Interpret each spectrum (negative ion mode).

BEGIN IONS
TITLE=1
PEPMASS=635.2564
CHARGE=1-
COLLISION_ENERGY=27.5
59.014 100 C2H3O2-
71.014 63 C3H3O2-
73.029 11 C3H5O2-
85.030 23 C4H5O2-
87.009 4
89.024 57 C3H5O3-
93.034 28 C6H5O-
96.960 7
101.024 32 C4H5O3-
113.025 42 C5H5O3-
119.035 16 C4H7O4-
121.030 15 C7H5O2-
134.037 27 C8H6O2-•
137.024 8 C7H5O3-
149.061 3
161.046 3
179.035 4
179.056 3
193.051 21 C10H9O4-
531.245 63 C25H39O12-
549.257 28 C25H41O13- (C3H2O3 lost)
591.267 83 C27H43O14- (CO2 lost)
END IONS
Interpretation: Likely formula C28H44O16 ([M-H]-, ion C28H43O16-). Confidence 0.91.

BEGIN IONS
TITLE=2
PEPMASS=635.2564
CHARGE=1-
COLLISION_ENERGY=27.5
59.014 80 C2H3O2-
71.014 51 C3H3O2-
73.029 21 C3H5O2-
79.882 3
81.096 2
83.014 4 C4H3O2-
85.030 23 C4H5O2-
87.009 3
89.025 36 C3H5O3-
95.014 10 C5H3O2-
101.024 34 C4H5O3-
113.024 46 C5H5O3-
119.035 10 C4H7O4-
161.045 6 C6H9O5-
214.888 2
384.976 2
531.245 69 C25H39O12-
549.255 34 C25H41O13- (C3H2O3 lost)
591.266 100 C27H43O14- (CO2 lost)
598.800 2
END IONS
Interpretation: Likely formula C28H44O16 ([M-H]-, ion C28H43O16-). Confidence 0.92.

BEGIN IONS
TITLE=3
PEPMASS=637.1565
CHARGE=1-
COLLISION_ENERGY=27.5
134.037 3
160.016 5
161.025 7 C9H5O3-
165.019 4 C8H5O4-
175.040 17 C10H7O3-
179.035 2
193.050 4 C10H9O4-
227.035 5 C13H7O4-
255.030 18
256.037 6
271.062 6 C15H11O5-
283.025 85
284.033 37 C15H8O6-•
298.048 62 C16H10O6-•
299.056 64 C16H11O6-
323.077 6 C15H15O8-
337.094 7 C16H17O8-
637.157 100 C32H29O14- precursor
END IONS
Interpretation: Likely formula C32H30O14 ([M-H]-, ion C32H29O14-). Class: Flavonoids. Confidence 0.98.

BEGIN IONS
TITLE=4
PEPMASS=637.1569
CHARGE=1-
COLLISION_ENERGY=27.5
88.988 2
93.034 5 C6H5O-
134.037 3
151.004 3
160.017 14
161.024 5 C9H5O3-
165.019 39 C8H5O4-
175.040 20 C10H7O3-
178.027 3
240.043 9
243.066 5 C14H11O4-
255.066 2
256.038 3
271.061 50 C15H11O5-
283.025 10
284.033 30 C15H8O6-•
298.049 12 C16H10O6-•
299.056 100 C16H11O6-
323.077 3
337.094 7 C16H17O8-
503.120 8 C24H23O12-
637.157 53 C32H29O14- precursor
END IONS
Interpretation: Likely formula C32H30O14 ([M-H]-, ion C32H29O14-). Class: Flavonoids. Confidence 0.97.

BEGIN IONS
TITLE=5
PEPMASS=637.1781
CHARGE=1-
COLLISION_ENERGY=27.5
59.014 14 C2H3O2-
71.014 4 C3H3O2-
89.025 4
101.024 3
108.022 10 C6H4O2-•
123.045 9 C7H7O2-
134.037 67 C8H6O2-•
137.024 4 C7H5O3-
149.060 18 C9H9O2-
152.012 31 C7H4O4-•
160.017 5
165.056 4 C9H9O3-
167.035 100 C8H7O4-
175.040 27 C10H7O3-
178.027 27 C9H6O4-•
193.051 100 C10H9O4-
227.072 11 C14H11O3-
300.029 3
389.125 10 C20H21O8-
443.120 26 C19H23O12-
461.129 4
637.179 73 C29H33O16- precursor
END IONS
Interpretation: Composition C29H33O16-; not identified further. Confidence 0.98.

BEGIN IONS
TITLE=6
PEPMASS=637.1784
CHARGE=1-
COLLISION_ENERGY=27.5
59.014 9 C2H3O2-
108.021 4
123.045 9 C7H7O2-
134.038 63 C8H6O2-•
149.061 21 C9H9O2-
152.012 19 C7H4O4-•
160.016 5
165.056 6 C9H9O3-
167.035 90 C8H7O4-
175.040 20 C10H7O3-
178.027 23 C9H6O4-•
193.051 100 C10H9O4-
203.083 8
227.071 18 C14H11O3-
245.093 18
389.125 18 C20H21O8-
431.132 4
443.118 26
444.249 5
475.126 6 C23H23O11-
493.224 5
637.178 62 C29H33O16- precursor
END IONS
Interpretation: Composition C29H33O16-; not identified further. Confidence 0.98.

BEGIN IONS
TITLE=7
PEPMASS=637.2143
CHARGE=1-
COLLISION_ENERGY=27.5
59.014 4
109.029 10 C6H5O2-
113.024 3
121.029 22 C7H5O2-
122.038 4
135.045 24 C8H7O2-
179.071 6 C10H11O3-
271.061 5 C15H11O5-
286.085 20 C16H14O5-•
301.108 100 C17H17O5-
505.172 3
637.215 88 C30H37O15- precursor
END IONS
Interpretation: Likely formula C30H38O15 ([M-H]-, ion C30H37O15-). Confidence 0.98.

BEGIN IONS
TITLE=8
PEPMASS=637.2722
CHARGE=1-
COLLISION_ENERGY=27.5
57.034 28 C3H5O-
59.014 64 C2H3O2-
71.014 34 C3H3O2-
73.029 4 C3H5O2-
74.025 2
85.029 8 C4H5O2-
89.024 49 C3H5O3-
99.045 16 C5H7O2-
101.024 41 C4H5O3-
113.024 31 C5H5O3-
119.035 21 C4H7O4-
125.024 11 C6H5O3-
134.037 4
137.024 3
152.012 3
167.035 12 C8H7O4-
175.040 3
193.051 12 C10H9O4-
475.221 10 C22H35O11-
493.229 83 C22H37O12-
535.239 21 C24H39O13-
637.271 100 C28H45O16- precursor
END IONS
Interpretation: Likely formula C28H46O16 ([M-H]-, ion C28H45O16-). Confidence 0.96.

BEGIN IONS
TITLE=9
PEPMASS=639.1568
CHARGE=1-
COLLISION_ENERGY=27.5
59.014 5 C2H3O2-
71.014 4 C3H3O2-
101.024 2
113.025 6 C5H5O3-
121.029 2
165.019 20 C8H5O4-
165.129 6 C11H17O-
183.139 14 C11H19O2-
193.014 6 C9H5O5-
227.129 2
249.062 2
299.020 22
300.027 7
314.044 100 C16H10O7-•
315.051 87 C16H11O7-
477.104 89 C22H21O12-
639.155 15 C28H31O17- precursor
END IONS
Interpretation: Likely formula C28H32O17 ([M-H]-, ion C28H31O17-). Class: Flavonoids. Confidence 0.97.

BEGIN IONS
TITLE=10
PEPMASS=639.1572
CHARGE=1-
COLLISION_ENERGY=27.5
59.014 6 C2H3O2-
71.014 5 C3H3O2-
75.009 3
85.030 3
89.024 4
93.035 29 C6H5O-
101.025 2
113.025 6 C5H5O3-
137.024 100 C7H5O3-
139.040 2
223.062 3
249.062 2
267.072 4
595.168 18 C27H31O15- (CO2 lost)
END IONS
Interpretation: Composition C28H31O17-; not identified further. Confidence 0.97.

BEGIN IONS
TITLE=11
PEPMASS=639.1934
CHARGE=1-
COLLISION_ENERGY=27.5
59.014 9 C2H3O2-
72.993 3 C2HO3-
75.009 13 C2H3O3-
85.029 11 C4H5O2-
87.009 3 C3H3O3-
89.024 3 C3H5O3-
99.009 7 C4H3O3-
113.024 14 C5H5O3-
121.029 3 C7H5O2-
134.037 12 C8H6O2-•
149.061 6 C9H9O2-
150.032 19 C8H6O3-•
151.040 4 C8H7O3-
165.056 35 C9H9O3-
175.040 7 C10H7O3-
178.027 3
180.042 3
193.051 25 C10H9O4-
195.066 4 C10H11O4-
249.061 12 C9H13O8-
267.068 5
639.193 100 C29H35O16- precursor
END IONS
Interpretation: Likely formula C29H36O16 ([M-H]-, ion C29H35O16-). Class: Lignan glycosides. Confidence 0.98.
Candidates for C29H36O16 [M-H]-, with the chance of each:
COc1cc(C(O)C(CO)Oc2ccc(C=CC(=O)OCC(O)COC3OC(C(=O)O)C(O)C(O)C3O)cc2OC)ccc1O: 43%
something else: 57%

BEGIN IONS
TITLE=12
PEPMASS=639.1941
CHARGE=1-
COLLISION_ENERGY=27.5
117.034 4 C8H5O-
134.037 78 C8H6O2-•
149.061 16 C9H9O2-
151.040 2
153.019 11 C7H5O4-
154.027 3
160.017 11
168.043 12 C8H8O4-•
175.040 23 C10H7O3-
178.027 16 C9H6O4-•
193.051 100 C10H9O4-
413.111 2
445.136 3
639.194 41 C29H35O16- precursor
END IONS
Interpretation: Likely formula C29H36O16 ([M-H]-, ion C29H35O16-). Class: Organooxygen compounds. Confidence 0.98.
Candidates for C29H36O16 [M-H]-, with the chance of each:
COc1cc(C=CC(=O)OCC2(O)COC(OC3C(Oc4cc(OC)c(O)c(OC)c4)OC(CO)C(O)C3O)C2O)ccc1O (in silico): 12%
something else: 88%

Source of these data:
Organism listed for the study: Astragalus membranaceus
Instrument: Q Exactive
Title: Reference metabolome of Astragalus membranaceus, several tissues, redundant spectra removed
